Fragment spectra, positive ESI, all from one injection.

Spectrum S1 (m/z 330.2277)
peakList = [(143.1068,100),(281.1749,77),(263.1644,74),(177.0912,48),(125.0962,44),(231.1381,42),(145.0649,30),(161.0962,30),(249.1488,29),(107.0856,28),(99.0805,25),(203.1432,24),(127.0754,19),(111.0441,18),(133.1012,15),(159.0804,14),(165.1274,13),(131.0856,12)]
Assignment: Ion formula C17H32NO5+; adduct and structure open. RT = 7.8 min.
Peak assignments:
- 281.1749 C16H25O4+
- 263.1644 C16H23O3+
- 249.1488 C15H21O3+
- 231.1381 C15H19O2+
- 203.1432 C14H19O+
- 177.0912 C11H13O2+
- 165.1274 C11H17O+
- 161.0962 C11H13O+
- 159.0804 C11H11O+
- 145.0649 C10H9O+
- 143.1068 C8H15O2+
- 133.1012 C10H13+
- 131.0856 C10H11+
- 127.0754 C7H11O2+
- 125.0962 C8H13O+
- 111.0441 C6H7O2+
- 107.0856 C8H11+
- 99.0805 C6H11O+

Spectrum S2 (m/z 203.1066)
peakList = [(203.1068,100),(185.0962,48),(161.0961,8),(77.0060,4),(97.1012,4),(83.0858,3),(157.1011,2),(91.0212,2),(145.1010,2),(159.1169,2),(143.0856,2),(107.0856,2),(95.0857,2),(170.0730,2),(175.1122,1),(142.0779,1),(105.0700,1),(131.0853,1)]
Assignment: Ion formula C13H15O2+; adduct and structure open. RT = 7.8 min.
Peak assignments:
- 203.1068 precursor
- 185.0962 C13H13O+
- 161.0961 C11H13O+
- 157.1011 C12H13+
- 145.1010 C11H13+
- 83.0858 C6H11+

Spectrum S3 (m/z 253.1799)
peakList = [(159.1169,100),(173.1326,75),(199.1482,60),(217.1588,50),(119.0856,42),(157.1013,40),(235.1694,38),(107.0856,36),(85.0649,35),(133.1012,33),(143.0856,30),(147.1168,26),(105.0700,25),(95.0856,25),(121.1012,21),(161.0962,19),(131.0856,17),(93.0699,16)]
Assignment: Ion formula C15H25O3+; adduct and structure open. RT = 7.7 min.
Peak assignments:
- 235.1694 C15H23O2+
- 217.1588 C15H21O+
- 199.1482 C15H19+
- 173.1326 C13H17+
- 159.1169 C12H15+
- 157.1013 C12H13+
- 147.1168 C11H15+
- 133.1012 C10H13+
- 131.0856 C10H11+
- 121.1012 C9H13+
- 119.0856 C9H11+
- 107.0856 C8H11+
- 105.0700 C8H9+
- 95.0856 C7H11+
- 93.0699 C7H9+
- 85.0649 C5H9O+

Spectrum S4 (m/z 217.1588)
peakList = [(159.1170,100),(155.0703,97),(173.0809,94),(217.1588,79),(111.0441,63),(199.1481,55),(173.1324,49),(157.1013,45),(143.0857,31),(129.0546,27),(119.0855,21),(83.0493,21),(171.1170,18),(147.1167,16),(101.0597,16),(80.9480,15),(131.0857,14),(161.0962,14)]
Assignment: Ion formula C15H21O+; adduct and structure open. RT = 7.8 min.
Peak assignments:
- 217.1588 precursor
- 199.1481 C15H19+
- 173.1324 C13H17+
- 171.1170 C13H15+
- 161.0962 C11H13O+
- 159.1170 C12H15+
- 157.1013 C12H13+
- 147.1167 C11H15+
- 143.0857 C11H11+
- 131.0857 C10H11+
- 119.0855 C9H11+
- 83.0493 C5H7O+

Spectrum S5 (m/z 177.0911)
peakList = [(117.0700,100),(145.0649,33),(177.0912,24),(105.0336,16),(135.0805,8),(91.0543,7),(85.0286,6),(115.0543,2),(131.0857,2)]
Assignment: Ion formula C11H13O2+; adduct and structure open. RT = 7.8 min.
Peak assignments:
- 177.0912 precursor
- 145.0649 C10H9O+
- 135.0805 C9H11O+
- 117.0700 C9H9+
- 105.0336 C7H5O+
- 91.0543 C7H7+
- 85.0286 C4H5O2+

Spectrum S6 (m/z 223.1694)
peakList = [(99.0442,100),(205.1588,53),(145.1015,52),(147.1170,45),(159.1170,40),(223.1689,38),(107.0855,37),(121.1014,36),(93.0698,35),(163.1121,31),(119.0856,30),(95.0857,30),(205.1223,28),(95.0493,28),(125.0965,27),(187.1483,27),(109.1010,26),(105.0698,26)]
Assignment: C14H23O2+; most likely C14H22O2 as [M+H]+. No structure assigned. RT = 7.8 min.
Peak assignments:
- 223.1689 precursor
- 205.1588 C14H21O+
- 187.1483 C14H19+
- 163.1121 C11H15O+
- 159.1170 C12H15+
- 147.1170 C11H15+
- 145.1015 C11H13+
- 125.0965 C8H13O+
- 121.1014 C9H13+
- 119.0856 C9H11+
- 109.1010 C8H13+
- 107.0855 C8H11+
- 105.0698 C8H9+
- 99.0442 C5H7O2+
- 95.0857 C7H11+
- 95.0493 C6H7O+
- 93.0698 C7H9+

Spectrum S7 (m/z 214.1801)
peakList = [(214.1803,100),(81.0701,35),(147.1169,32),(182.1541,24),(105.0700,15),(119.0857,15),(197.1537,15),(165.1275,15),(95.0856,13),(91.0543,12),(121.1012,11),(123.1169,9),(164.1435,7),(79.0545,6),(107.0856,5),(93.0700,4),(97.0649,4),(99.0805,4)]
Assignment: Ion formula C12H24NO2+; adduct and structure open. RT = 7.8 min.
Peak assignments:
- 214.1803 precursor
- 197.1537 C12H21O2+
- 182.1541 C11H20NO+
- 165.1275 C11H17O+
- 164.1435 C11H18N+
- 147.1169 C11H15+
- 123.1169 C9H15+
- 121.1012 C9H13+
- 119.0857 C9H11+
- 107.0856 C8H11+
- 105.0700 C8H9+
- 99.0805 C6H11O+
- 97.0649 C6H9O+
- 95.0856 C7H11+
- 93.0700 C7H9+
- 91.0543 C7H7+
- 81.0701 C6H9+
- 79.0545 C6H7+

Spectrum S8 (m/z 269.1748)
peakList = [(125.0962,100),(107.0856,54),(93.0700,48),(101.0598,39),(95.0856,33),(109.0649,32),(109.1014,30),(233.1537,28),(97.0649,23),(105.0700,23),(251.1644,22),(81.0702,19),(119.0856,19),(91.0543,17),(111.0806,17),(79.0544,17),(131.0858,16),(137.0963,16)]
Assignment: C15H25O4+; most likely C15H24O4 as [M+H]+. No structure assigned. RT = 7.7 min.
Peak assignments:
- 251.1644 C15H23O3+
- 233.1537 C15H21O2+
- 137.0963 C9H13O+
- 131.0858 C10H11+
- 125.0962 C8H13O+
- 119.0856 C9H11+
- 111.0806 C7H11O+
- 109.1014 C8H13+
- 109.0649 C7H9O+
- 107.0856 C8H11+
- 105.0700 C8H9+
- 101.0598 C5H9O2+
- 97.0649 C6H9O+
- 95.0856 C7H11+
- 93.0700 C7H9+
- 91.0543 C7H7+
- 81.0702 C6H9+
- 79.0544 C6H7+

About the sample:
Source given for the study: environmental samples
MS platform: Q Exactive
Study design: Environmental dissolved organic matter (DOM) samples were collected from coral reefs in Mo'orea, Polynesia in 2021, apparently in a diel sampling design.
Material: reef water dissolved organic matter
Setting: coral reef
Data set: Moorea2021 Diel PearlJam Recharge
